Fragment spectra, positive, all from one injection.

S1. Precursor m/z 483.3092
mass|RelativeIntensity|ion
121.101|159|C9H13+
133.101|245|C10H13+
135.117|575|C10H15+
225.076|276|C11H13O5+
243.174|193|C17H23O+
329.174|190|C20H25O4+
391.226|189|
395.257|397|C26H35O3+ (C4H8O2 lost)
397.237|295|C25H33O4+ (C5H10O lost)
409.236|210|C26H33O4+ (C4H10O lost)
415.247|223|C25H35O5+ (C5H8 lost)
447.290|661|C30H39O3+ (2 H2O lost)
465.300|1000|C30H41O4+ (H2O lost)
483.312|978|C30H43O5+ precursor
Assignment: Ion formula C30H43O5+; adduct and structure open. Retention 4.0 min.

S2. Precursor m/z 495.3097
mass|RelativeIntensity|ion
133.101|79|C10H13+
135.117|76|C10H15+
323.236|45|C23H31O+
341.174|82|C21H25O4+
343.190|90|C21H27O4+
375.232|57|C26H31O2+
393.242|202|C26H33O3+
409.237|58|C26H33O4+ (C5H10O lost)
411.252|150|C26H35O4+ (C5H8O lost)
421.236|75|C27H33O4+ (C4H10O lost)
449.305|72|C30H41O3+ (CH2O2 lost)
459.290|240|C31H39O3+ (2 H2O lost)
477.300|746|C31H41O4+ (H2O lost)
495.311|1000|C31H43O5+ precursor
Assignment: Tentative composition C31H43O5+. This ion alone may not settle the call. Retention 4.0 min.

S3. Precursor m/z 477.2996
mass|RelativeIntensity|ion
133.101|52|C10H13+
323.236|35|C23H31O+
341.174|94|C21H25O4+
351.231|107|C24H31O2+
375.231|48|C26H31O2+
391.227|68|C26H31O3+ (C5H10O lost)
393.242|117|C26H33O3+ (C5H8O lost)
417.242|41|C28H33O3+ (C3H8O lost)
421.237|45|C27H33O4+ (C4H8 lost)
435.252|45|C28H35O4+ (C3H6 lost)
441.273|31|
449.304|34|C30H41O3+ (CO lost)
459.289|232|C31H39O3+ (H2O lost)
477.300|1000|C31H41O4+ precursor
Assignment: Precursor ion composition C31H41O4+; no structure assigned. Possibly an in-source product of S2. Retention 4.1 min.

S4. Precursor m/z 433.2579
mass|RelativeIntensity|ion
187.096|441|C9H15O4+
188.100|203|
259.205|241|C18H27O+
289.144|111|C17H21O4+
293.138|81|C16H21O5+
327.195|222|C21H27O3+
329.175|104|C20H25O4+
345.206|218|C21H29O4+ (C4H8O2 lost)
347.185|198|C20H27O5+ (C5H10O lost)
365.195|155|C20H29O6+ (C5H8 lost)
379.226|87|C25H31O3+ (3 H2O lost)
397.237|311|C25H33O4+ (2 H2O lost)
415.248|733|C25H35O5+ (H2O lost)
433.258|1000|C25H37O6+ precursor
Assignment: Ion formula C25H37O6+; adduct and structure open. Retention 4.1 min.

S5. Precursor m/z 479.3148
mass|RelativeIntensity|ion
133.101|152|C10H13+
135.117|282|C10H15+
149.132|140|C11H17+
325.252|118|C23H33O+
339.194|127|C22H27O3+
357.205|306|C22H29O4+
377.246|163|C26H33O2+
395.257|299|C26H35O3+ (C5H8O lost)
405.242|120|C27H33O3+ (C4H10O lost)
419.258|204|C28H35O3+ (C3H8O lost)
443.294|130|C31H39O2+ (2 H2O lost)
451.321|105|C30H43O3+ (CO lost)
461.304|828|C31H41O3+ (H2O lost)
479.315|1000|C31H43O4+ precursor
Assignment: Ion formula C31H43O4+; adduct and structure open. This ion alone may not settle the call. Retention 4.2 min.

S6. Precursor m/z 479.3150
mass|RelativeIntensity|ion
133.101|152|C10H13+
135.117|301|C10H15+
149.132|143|C11H17+
325.252|128|C23H33O+
339.195|120|C22H27O3+
357.205|293|C22H29O4+
377.245|157|C26H33O2+
395.257|308|C26H35O3+ (C5H8O lost)
405.242|114|C27H33O3+ (C4H10O lost)
419.258|176|C28H35O3+ (C3H8O lost)
423.252|107|C27H35O4+ (C4H8 lost)
443.294|124|C31H39O2+ (2 H2O lost)
461.305|797|C31H41O3+ (H2O lost)
479.315|1000|C31H43O4+ precursor
Assignment: Ion formula C31H43O4+; adduct and structure open. This ion alone may not settle the call. Retention 4.3 min.

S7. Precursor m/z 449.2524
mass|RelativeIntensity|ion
113.059|337|C6H9O2+
233.117|300|C14H17O3+
251.127|272|C14H19O4+
275.127|277|C16H19O4+
283.169|248|C19H23O2+
293.138|328|C16H21O5+
301.179|400|C19H25O3+
343.190|322|C21H27O4+
345.169|284|C20H25O5+
361.200|241|C21H29O5+ (C4H8O2 lost)
393.133|226|
413.231|337|C25H33O5+ (2 H2O lost)
431.241|602|C25H35O6+ (H2O lost)
449.252|1000|C25H37O7+ precursor
Assignment: Ion C25H37O7+, likely [M+H]+ of C25H36O7; structure open. Retention 4.4 min.

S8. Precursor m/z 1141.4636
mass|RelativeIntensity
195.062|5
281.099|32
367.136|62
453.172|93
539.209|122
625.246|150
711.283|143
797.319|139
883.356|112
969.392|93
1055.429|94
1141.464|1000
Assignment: Not annotated. Retention 4.6 min.

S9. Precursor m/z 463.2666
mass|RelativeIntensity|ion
113.059|238|C6H9O2+
247.133|228|C15H19O3+
265.143|211|C15H21O4+
289.143|183|C17H21O4+
307.153|268|C17H23O5+
315.195|389|C20H27O3+
333.205|203|C20H29O4+
343.190|237|C21H27O4+
359.185|270|C21H27O5+
361.200|194|C21H29O5+
376.187|173|C21H28O6+•
427.247|316|C26H35O5+ (2 H2O lost)
445.258|484|C26H37O6+ (H2O lost)
463.269|1000|C26H39O7+ precursor
Assignment: Ion formula C26H39O7+; adduct and structure open. Retention 4.9 min.

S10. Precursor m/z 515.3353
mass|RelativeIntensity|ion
113.059|285|C6H9O2+
147.080|353|C10H11O+
209.081|257|C11H13O4+
221.081|280|C12H13O4+
247.096|279|C14H15O4+
277.143|1000|C16H21O4+
287.128|812|C17H19O4+
305.138|553|C17H21O5+
339.195|241|C22H27O3+
395.258|330|C26H35O3+
413.268|237|C26H37O4+
479.316|613|C31H43O4+ (2 H2O lost)
497.087|240|
498.032|262|
Assignment: Ion formula C31H47O6+; adduct and structure open. Retention 5.1 min.

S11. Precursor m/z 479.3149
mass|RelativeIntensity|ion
121.101|115|C9H13+
133.101|80|C10H13+
135.117|122|C10H15+
287.127|121|C17H19O4+
325.252|93|C23H33O+
339.195|104|C22H27O3+
353.211|124|C23H29O3+
357.205|90|C22H29O4+
377.245|108|C26H33O2+
395.257|196|C26H35O3+ (C5H8O lost)
405.242|127|C27H33O3+ (C4H10O lost)
423.252|154|C27H35O4+ (C4H8 lost)
461.305|464|C31H41O3+ (H2O lost)
479.315|1000|C31H43O4+ precursor
Assignment: Ion formula C31H43O4+; adduct and structure open. This ion alone may not settle the call. Retention 5.1 min.

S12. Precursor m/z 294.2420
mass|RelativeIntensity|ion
95.085|106|C7H11+
99.080|301|C6H11O+
121.101|167|C9H13+
135.117|239|C10H15+
145.101|117|C11H13+
151.112|245|C10H15O+
161.132|351|C12H17+
163.112|174|C11H15O+
179.143|1000|C12H19O+
196.169|453|C12H22NO+ (C6H10O lost)
241.195|163|C18H25+ (2 H2O + NH3 lost)
259.205|334|C18H27O+ (H2O + NH3 lost)
277.216|924|C18H29O2+ (NH3 lost)
294.242|449|C18H32NO2+ precursor
Assignment: Ion formula C18H32NO2+; adduct and structure open. Retention 5.1 min.

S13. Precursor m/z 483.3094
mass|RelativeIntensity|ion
109.101|441|C8H13+
131.085|1000|C10H11+
133.101|843|C10H13+
135.117|285|C10H15+
147.080|196|C10H11O+
225.076|142|C11H13O5+
329.174|150|C20H25O4+
379.226|143|C25H31O3+
391.227|146|
395.257|222|C26H35O3+ (C4H8O2 lost)
397.236|287|C25H33O4+ (C5H10O lost)
447.289|806|C30H39O3+ (2 H2O lost)
465.299|774|C30H41O4+ (H2O lost)
483.311|754|C30H43O5+ precursor
Assignment: Ion formula C30H43O5+; adduct and structure open. Retention 5.2 min.

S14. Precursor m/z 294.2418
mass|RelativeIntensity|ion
99.080|323|C6H11O+
121.101|172|C9H13+
135.117|264|C10H15+
145.101|134|C11H13+
149.132|108|C11H17+
151.112|279|C10H15O+
161.132|376|C12H17+
163.112|177|C11H15O+
179.143|1000|C12H19O+
196.169|445|C12H22NO+ (C6H10O lost)
241.195|180|C18H25+ (2 H2O + NH3 lost)
259.205|362|C18H27O+ (H2O + NH3 lost)
277.216|952|C18H29O2+ (NH3 lost)
294.242|514|C18H32NO2+ precursor
Assignment: Ion formula C18H32NO2+; adduct and structure open. Retention 5.3 min.

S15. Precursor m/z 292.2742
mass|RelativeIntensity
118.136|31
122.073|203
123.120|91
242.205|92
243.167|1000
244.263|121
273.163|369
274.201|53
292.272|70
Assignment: Not annotated. Retention 5.3 min.

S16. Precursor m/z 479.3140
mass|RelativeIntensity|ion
109.101|213|C8H13+
111.117|115|C8H15+
135.117|111|C10H15+
337.163|69|
339.194|56|C22H27O3+
341.210|78|C22H29O3+
343.190|64|C21H27O4+
357.205|80|C22H29O4+
377.246|75|C26H33O2+
395.257|139|C26H35O3+ (C5H8O lost)
405.242|70|C27H33O3+ (C4H10O lost)
423.252|81|C27H35O4+ (C4H8 lost)
461.305|418|C31H41O3+ (H2O lost)
479.315|1000|C31H43O4+ precursor
Assignment: Tentative composition C31H43O4+. This ion alone may not settle the call. Retention 5.3 min.

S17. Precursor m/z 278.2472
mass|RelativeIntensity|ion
95.085|265|C7H11+
109.101|208|C8H13+
121.101|140|C9H13+
123.117|181|C9H15+
135.117|147|C10H15+
137.132|145|C10H17+
149.132|179|C11H17+
163.148|210|C12H19+
173.132|127|
177.164|146|C13H21+
233.226|92|C17H29+ (CH3NO lost)
243.210|527|C18H27+ (H2O + NH3 lost)
261.221|1000|C18H29O+ (NH3 lost)
278.247|736|C18H32NO+ precursor
Assignment: Ion formula C18H32NO+; adduct and structure open. Retention 5.4 min.

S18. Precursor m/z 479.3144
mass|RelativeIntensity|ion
109.101|225|C8H13+
135.117|108|C10H15+
335.236|67|C24H31O+
343.190|94|C21H27O4+
357.205|59|C22H29O4+
377.247|102|C26H33O2+
395.258|134|C26H35O3+ (C5H8O lost)
405.242|84|C27H33O3+ (C4H10O lost)
411.252|78|C26H35O4+ (C5H8 lost)
423.252|102|C27H35O4+ (C4H8 lost)
433.310|104|C30H41O2+ (CH2O2 lost)
443.294|79|C31H39O2+ (2 H2O lost)
461.305|591|C31H41O3+ (H2O lost)
479.315|1000|C31H43O4+ precursor
Assignment: Tentative composition C31H43O4+. This ion alone may not settle the call. Retention 5.5 min.

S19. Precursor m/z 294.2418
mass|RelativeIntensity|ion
107.085|135|C8H11+
125.096|84|C8H13O+
135.080|86|C9H11O+
135.117|86|C10H15+
151.112|295|C10H15O+
152.107|173|C9H14NO+
153.091|125|C9H13O2+
161.132|114|C12H17+
170.117|381|C9H16NO2+
231.210|94|C17H27+ (CH5NO2 lost)
249.221|100|C17H29O+ (CH3NO lost)
259.205|137|C18H27O+ (H2O + NH3 lost)
277.216|1000|C18H29O2+ (NH3 lost)
294.242|113|C18H32NO2+ precursor
Assignment: Ion formula C18H32NO2+; adduct and structure open. Likely class: Fatty Acyls. Retention 5.5 min.

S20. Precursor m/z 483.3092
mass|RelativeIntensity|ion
91.054|47|C7H7+
109.101|39|
131.085|1000|C10H11+
133.101|401|C10H13+
147.080|151|C10H11O+
225.075|78|C11H13O5+
293.138|59|C16H21O5+
329.174|39|
341.174|43|C21H25O4+
395.258|39|
409.236|75|C26H33O4+ (C4H10O lost)
447.289|101|C30H39O3+ (2 H2O lost)
465.299|255|C30H41O4+ (H2O lost)
483.309|252|C30H43O5+ precursor
Assignment: Ion formula C30H43O5+; adduct and structure open. Retention 5.5 min.

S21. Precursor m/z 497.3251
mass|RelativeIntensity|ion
109.101|1000|C8H13+
123.116|213|C9H15+
135.117|292|C10H15+
147.080|761|C10H11O+
171.101|227|C9H15O3+
343.190|195|C21H27O4+
355.190|174|C22H27O4+
377.246|209|C26H33O2+
395.257|269|C26H35O3+
411.252|176|C26H35O4+ (C5H10O lost)
413.268|236|C26H37O4+ (C5H8O lost)
461.305|978|C31H41O3+ (2 H2O lost)
479.316|601|C31H43O4+ (H2O lost)
497.330|455|C31H45O5+ precursor
Assignment: Tentative composition C31H45O5+. Retention 5.6 min.

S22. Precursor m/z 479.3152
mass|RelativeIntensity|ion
109.101|155|C8H13+
135.117|148|C10H15+
149.132|78|C11H17+
343.190|83|C21H27O4+
357.205|125|C22H29O4+
377.245|117|C26H33O2+
395.258|161|C26H35O3+ (C5H8O lost)
405.241|87|C27H33O3+ (C4H10O lost)
419.258|92|C28H35O3+ (C3H8O lost)
423.252|88|C27H35O4+ (C4H8 lost)
433.309|85|C30H41O2+ (CH2O2 lost)
443.293|75|C31H39O2+ (2 H2O lost)
461.305|613|C31H41O3+ (H2O lost)
479.315|1000|C31H43O4+ precursor
Assignment: Tentative composition C31H43O4+. This ion alone may not settle the call. Retention 5.6 min.

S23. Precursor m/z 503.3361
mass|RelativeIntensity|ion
219.102|31|
275.128|32|
277.143|62|C16H21O4+
309.169|108|C17H25O5+
321.169|136|C18H25O5+
331.190|30|
361.200|104|C21H29O5+
377.232|869|C22H33O5+
379.211|1000|C21H31O6+
435.274|42|C25H39O6+ (C5H8 lost)
447.273|105|C26H39O6+ (C4H8 lost)
Assignment: Ion C30H47O6+, likely [M+H]+ of C30H46O6; structure open. Retention 5.6 min.

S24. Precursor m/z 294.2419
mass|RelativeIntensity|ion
107.085|178|C8H11+
125.096|132|C8H13O+
135.080|111|C9H11O+
135.117|116|C10H15+
149.132|125|C11H17+
151.112|333|C10H15O+
152.107|209|C9H14NO+
153.091|133|C9H13O2+
161.132|161|C12H17+
170.117|395|C9H16NO2+
241.195|111|C18H25+ (2 H2O + NH3 lost)
259.205|153|C18H27O+ (H2O + NH3 lost)
277.216|1000|C18H29O2+ (NH3 lost)
294.242|130|C18H32NO2+ precursor
Assignment: Ion formula C18H32NO2+; adduct and structure open. Likely class: Fatty Acyls. Retention 5.7 min.

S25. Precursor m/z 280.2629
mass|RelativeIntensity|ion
95.085|167|C7H11+
109.101|161|C8H13+
114.091|86|C6H12NO+
123.117|120|C9H15+
135.117|95|C10H15+
147.117|103|C11H15+
149.132|93|C11H17+
161.132|95|
163.148|86|C12H19+
165.163|99|C12H21+
179.179|92|C13H23+
245.226|696|C18H29+ (H2O + NH3 lost)
263.236|882|C18H31O+ (NH3 lost)
280.263|1000|C18H34NO+ precursor
Assignment: Ion formula C18H34NO+; adduct and structure open. Retention 5.7 min.

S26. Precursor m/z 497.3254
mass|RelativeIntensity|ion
109.101|744|C8H13+
123.116|351|C9H15+
135.117|548|C10H15+
147.080|477|C10H11O+
239.091|351|C12H15O5+
343.190|428|C21H27O4+
355.190|360|C22H27O4+
377.245|281|C26H33O2+
395.257|447|C26H35O3+
411.253|298|C26H35O4+ (C5H10O lost)
423.252|307|C27H35O4+ (C4H10O lost)
461.305|867|C31H41O3+ (2 H2O lost)
479.315|1000|C31H43O4+ (H2O lost)
497.328|857|C31H45O5+ precursor
Assignment: Ion formula C31H45O5+; adduct and structure open. Retention 5.8 min.

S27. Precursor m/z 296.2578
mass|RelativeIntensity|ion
95.085|113|C7H11+
109.101|214|C8H13+
119.085|86|C9H11+
123.117|80|C9H15+
127.112|460|C8H15O+
135.117|236|C10H15+
153.127|115|C10H17O+
169.122|183|C10H17O2+
233.226|70|C17H29+ (CH5NO2 lost)
243.210|90|C18H27+ (2 H2O + NH3 lost)
251.237|71|C17H31O+ (CH3NO lost)
261.221|242|C18H29O+ (H2O + NH3 lost)
279.231|1000|C18H31O2+ (NH3 lost)
296.258|201|C18H34NO2+ precursor
Assignment: Ion formula C18H34NO2+; adduct and structure open. Retention 5.8 min.

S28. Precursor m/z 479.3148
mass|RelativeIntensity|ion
133.101|121|C10H13+
135.117|200|C10H15+
149.132|92|C11H17+
325.252|85|C23H33O+
339.195|98|C22H27O3+
357.205|189|C22H29O4+
377.245|128|C26H33O2+
395.257|220|C26H35O3+ (C5H8O lost)
405.242|101|C27H33O3+ (C4H10O lost)
419.258|122|C28H35O3+ (C3H8O lost)
423.252|118|C27H35O4+ (C4H8 lost)
443.293|89|C31H39O2+ (2 H2O lost)
461.305|613|C31H41O3+ (H2O lost)
479.315|1000|C31H43O4+ precursor
Assignment: Ion formula C31H43O4+; adduct and structure open. This ion alone may not settle the call. Retention 5.8 min.

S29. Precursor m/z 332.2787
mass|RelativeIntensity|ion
104.070|37|C4H10NO2+
122.081|15|C4H12NO3+
160.097|15|C7H14NO3+
164.091|31|C6H14NO4+
168.057|18|
180.057|16|
184.053|21|
228.232|13|C14H30NO+
242.247|52|C15H32NO+ (C3H6O3 lost)
246.242|92|C14H32NO2+ (C4H6O2 lost)
276.134|38|
284.258|129|C17H34NO2+ (CH4O2 lost)
314.243|17|
332.279|1000|C18H38NO4+ precursor
Assignment: Ion formula C18H38NO4+; adduct and structure open. Retention 5.8 min.

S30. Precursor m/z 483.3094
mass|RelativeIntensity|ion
133.101|198|C10H13+
135.117|364|C10H15+
225.075|512|C11H13O5+
275.127|231|C16H19O4+
293.137|283|C16H21O5+
341.174|208|C21H25O4+
391.226|266|
395.257|224|C26H35O3+ (C4H8O2 lost)
397.236|216|C25H33O4+ (C5H10O lost)
409.236|405|C26H33O4+ (C4H10O lost)
415.247|347|C25H35O5+ (C5H8 lost)
447.289|661|C30H39O3+ (2 H2O lost)
465.299|1000|C30H41O4+ (H2O lost)
483.307|703|C30H43O5+ precursor
Assignment: Ion formula C30H43O5+; adduct and structure open. Retention 5.8 min.

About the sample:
Source given for the study: soil microbial community
Acquired on: LTQ Orbitrap Velos Pro
Study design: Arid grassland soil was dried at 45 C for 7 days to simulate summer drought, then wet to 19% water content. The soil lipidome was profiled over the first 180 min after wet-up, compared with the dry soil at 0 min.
Run details: time: 10 min after wet-up; treatment: rewetting with water to 19% gravimetric water; method: LC-MS/MS positive mode, reversed-phase lipidomics; material: arid grassland soil
Study: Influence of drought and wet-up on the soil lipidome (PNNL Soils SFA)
